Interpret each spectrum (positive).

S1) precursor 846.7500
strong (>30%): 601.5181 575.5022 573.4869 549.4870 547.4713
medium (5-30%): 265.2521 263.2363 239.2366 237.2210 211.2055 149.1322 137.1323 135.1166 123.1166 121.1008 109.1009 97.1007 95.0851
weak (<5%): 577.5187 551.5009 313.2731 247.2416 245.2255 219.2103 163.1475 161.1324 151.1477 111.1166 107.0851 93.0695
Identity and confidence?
[M+NH4]+ of TG 50:3, C53H96O6 (rule-based lipid annotation). RT = 27.1 min.
Peaks:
  95.0851: C7H11+
  97.1007: C7H13+
  107.0851: C8H11+
  109.1009: C8H13+
  111.1166: C8H15+
  121.1008: C9H13+
  123.1166: C9H15+
  135.1166: C10H15+
  137.1323: C10H17+
  149.1322: C11H17+
  211.2055: C14H27O+
  237.2210: C16H29O+
  239.2366: C16H31O+
  245.2255: C18H29+
  263.2363: C18H31O+
  265.2521: C18H33O+
  313.2731: C19H37O3+
  547.4713: C35H63O4+
  549.4870: C35H65O4+
  551.5009: C35H67O4+
  573.4869: C37H65O4+
  575.5022: C37H67O4+
  601.5181: C39H69O4+

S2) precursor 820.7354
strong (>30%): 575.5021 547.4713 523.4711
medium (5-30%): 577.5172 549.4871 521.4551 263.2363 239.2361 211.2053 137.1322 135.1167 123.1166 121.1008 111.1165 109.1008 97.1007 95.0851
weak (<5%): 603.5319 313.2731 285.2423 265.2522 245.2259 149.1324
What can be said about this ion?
Lipid: TG 48:2 (C51H94O6, [M+NH4]+). RT = 27.0 min.
Peaks:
  95.0851: C7H11+
  97.1007: C7H13+
  109.1008: C8H13+
  111.1165: C8H15+
  121.1008: C9H13+
  123.1166: C9H15+
  135.1167: C10H15+
  137.1322: C10H17+
  211.2053: C14H27O+
  239.2361: C16H31O+
  245.2259: C18H29+
  263.2363: C18H31O+
  313.2731: C19H37O3+
  521.4551: C33H61O4+
  523.4711: C33H63O4+
  547.4713: C35H63O4+
  549.4871: C35H65O4+
  575.5021: C37H67O4+
  577.5172: C37H69O4+
  603.5319: C39H71O4+

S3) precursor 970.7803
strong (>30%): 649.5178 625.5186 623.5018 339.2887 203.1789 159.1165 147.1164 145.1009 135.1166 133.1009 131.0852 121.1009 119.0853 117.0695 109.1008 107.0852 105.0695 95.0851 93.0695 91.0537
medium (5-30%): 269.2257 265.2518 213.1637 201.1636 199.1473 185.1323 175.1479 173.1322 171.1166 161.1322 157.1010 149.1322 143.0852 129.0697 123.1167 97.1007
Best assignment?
triacylglycerol; TG 60:11; C63H100O6; [M+NH4]+. Only the total of carbons and double bonds is known. RT = 26.6 min.
Peaks:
  91.0537: C7H7+
  93.0695: C7H9+
  95.0851: C7H11+
  97.1007: C7H13+
  105.0695: C8H9+
  107.0852: C8H11+
  109.1008: C8H13+
  117.0695: C9H9+
  119.0853: C9H11+
  121.1009: C9H13+
  123.1167: C9H15+
  129.0697: C10H9+
  131.0852: C10H11+
  133.1009: C10H13+
  135.1166: C10H15+
  143.0852: C11H11+
  145.1009: C11H13+
  147.1164: C11H15+
  149.1322: C11H17+
  157.1010: C12H13+
  159.1165: C12H15+
  161.1322: C12H17+
  171.1166: C13H15+
  173.1322: C13H17+
  175.1479: C13H19+
  185.1323: C14H17+
  199.1473: C15H19+
  201.1636: C15H21+
  203.1789: C15H23+
  213.1637: C16H21+
  265.2518: C18H33O+
  269.2257: C20H29+
  339.2887: C21H39O3+
  623.5018: C41H67O4+
  625.5186: C41H69O4+
  649.5178: C43H69O4+

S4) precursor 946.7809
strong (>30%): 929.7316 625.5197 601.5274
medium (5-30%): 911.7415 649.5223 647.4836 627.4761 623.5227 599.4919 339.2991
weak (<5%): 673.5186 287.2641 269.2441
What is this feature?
Composition C61H104NO6+; not identified further. Class: Glycerolipids. RT = 26.8 min.
Peaks:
  599.4919: C38H65NO4+•
  623.5227: C38H71O6+
  673.5186: C45H69O4+

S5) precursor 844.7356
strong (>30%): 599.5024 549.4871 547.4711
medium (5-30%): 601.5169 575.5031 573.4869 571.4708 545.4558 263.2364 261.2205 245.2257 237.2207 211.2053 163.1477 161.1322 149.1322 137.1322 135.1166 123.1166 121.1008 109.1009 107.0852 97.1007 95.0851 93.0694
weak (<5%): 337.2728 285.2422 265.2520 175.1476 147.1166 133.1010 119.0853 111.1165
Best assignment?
Lipid: TG 50:4 (C53H94O6, [M+NH4]+). Sum composition; the individual chains are not resolved. RT = 26.6 min.
Peaks:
  93.0694: C7H9+
  95.0851: C7H11+
  97.1007: C7H13+
  107.0852: C8H11+
  109.1009: C8H13+
  121.1008: C9H13+
  123.1166: C9H15+
  133.1010: C10H13+
  135.1166: C10H15+
  137.1322: C10H17+
  147.1166: C11H15+
  149.1322: C11H17+
  161.1322: C12H17+
  163.1477: C12H19+
  175.1476: C13H19+
  211.2053: C14H27O+
  237.2207: C16H29O+
  245.2257: C18H29+
  261.2205: C18H29O+
  263.2364: C18H31O+
  285.2422: C17H33O3+
  337.2728: C21H37O3+
  545.4558: C35H61O4+
  547.4711: C35H63O4+
  549.4871: C35H65O4+
  571.4708: C37H63O4+
  573.4869: C37H65O4+
  575.5031: C37H67O4+
  599.5024: C39H67O4+
  601.5169: C39H69O4+

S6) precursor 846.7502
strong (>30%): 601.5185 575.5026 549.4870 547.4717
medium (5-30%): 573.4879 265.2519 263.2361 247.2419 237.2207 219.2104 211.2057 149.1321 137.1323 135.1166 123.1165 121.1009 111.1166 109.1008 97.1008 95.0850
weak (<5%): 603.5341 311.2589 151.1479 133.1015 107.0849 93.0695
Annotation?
Lipid: TG 50:3 (C53H96O6, [M+NH4]+). RT = 26.9 min.
Peaks:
  95.0850: C7H11+
  97.1008: C7H13+
  107.0849: C8H11+
  109.1008: C8H13+
  111.1166: C8H15+
  121.1009: C9H13+
  123.1165: C9H15+
  135.1166: C10H15+
  137.1323: C10H17+
  149.1321: C11H17+
  211.2057: C14H27O+
  219.2104: C16H27+
  237.2207: C16H29O+
  247.2419: C18H31+
  263.2361: C18H31O+
  265.2519: C18H33O+
  547.4717: C35H63O4+
  549.4870: C35H65O4+
  573.4879: C37H65O4+
  575.5026: C37H67O4+
  601.5185: C39H69O4+
  603.5341: C39H71O4+

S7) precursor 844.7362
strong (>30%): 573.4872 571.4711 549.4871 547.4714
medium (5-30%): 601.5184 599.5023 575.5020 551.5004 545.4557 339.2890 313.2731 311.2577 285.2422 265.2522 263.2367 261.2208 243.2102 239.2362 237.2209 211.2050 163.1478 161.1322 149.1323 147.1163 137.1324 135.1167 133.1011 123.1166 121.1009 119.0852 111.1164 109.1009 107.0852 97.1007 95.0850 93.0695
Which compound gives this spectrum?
triacylglycerol; TG 50:4; C53H94O6; [M+NH4]+. Only the total of carbons and double bonds is known. RT = 26.7 min.
Peaks:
  93.0695: C7H9+
  95.0850: C7H11+
  97.1007: C7H13+
  107.0852: C8H11+
  109.1009: C8H13+
  111.1164: C8H15+
  119.0852: C9H11+
  121.1009: C9H13+
  123.1166: C9H15+
  133.1011: C10H13+
  135.1167: C10H15+
  137.1324: C10H17+
  147.1163: C11H15+
  149.1323: C11H17+
  161.1322: C12H17+
  163.1478: C12H19+
  211.2050: C14H27O+
  237.2209: C16H29O+
  239.2362: C16H31O+
  243.2102: C18H27+
  261.2208: C18H29O+
  263.2367: C18H31O+
  265.2522: C18H33O+
  285.2422: C17H33O3+
  311.2577: C19H35O3+
  313.2731: C19H37O3+
  339.2890: C21H39O3+
  545.4557: C35H61O4+
  547.4714: C35H63O4+
  549.4871: C35H65O4+
  551.5004: C35H67O4+
  571.4711: C37H63O4+
  573.4872: C37H65O4+
  575.5020: C37H67O4+
  599.5023: C39H67O4+
  601.5184: C39H69O4+

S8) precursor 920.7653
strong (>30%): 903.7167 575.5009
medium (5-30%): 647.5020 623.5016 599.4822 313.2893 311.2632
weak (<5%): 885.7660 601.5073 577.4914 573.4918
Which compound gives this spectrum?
[M+NH4]+ of TG 56:8, C59H98O6 (rule-based lipid annotation). RT = 26.8 min.
Peaks:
  313.2893: C23H37+
  575.5009: C37H67O4+
  623.5016: C41H67O4+
  647.5020: C43H67O4+

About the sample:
Organism: Homo sapiens
Instrument: LTQ Velos ETD
Clinical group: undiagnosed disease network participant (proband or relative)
Method: LC-MS/MS lipidomics positive mode
Material: blood plasma
Project: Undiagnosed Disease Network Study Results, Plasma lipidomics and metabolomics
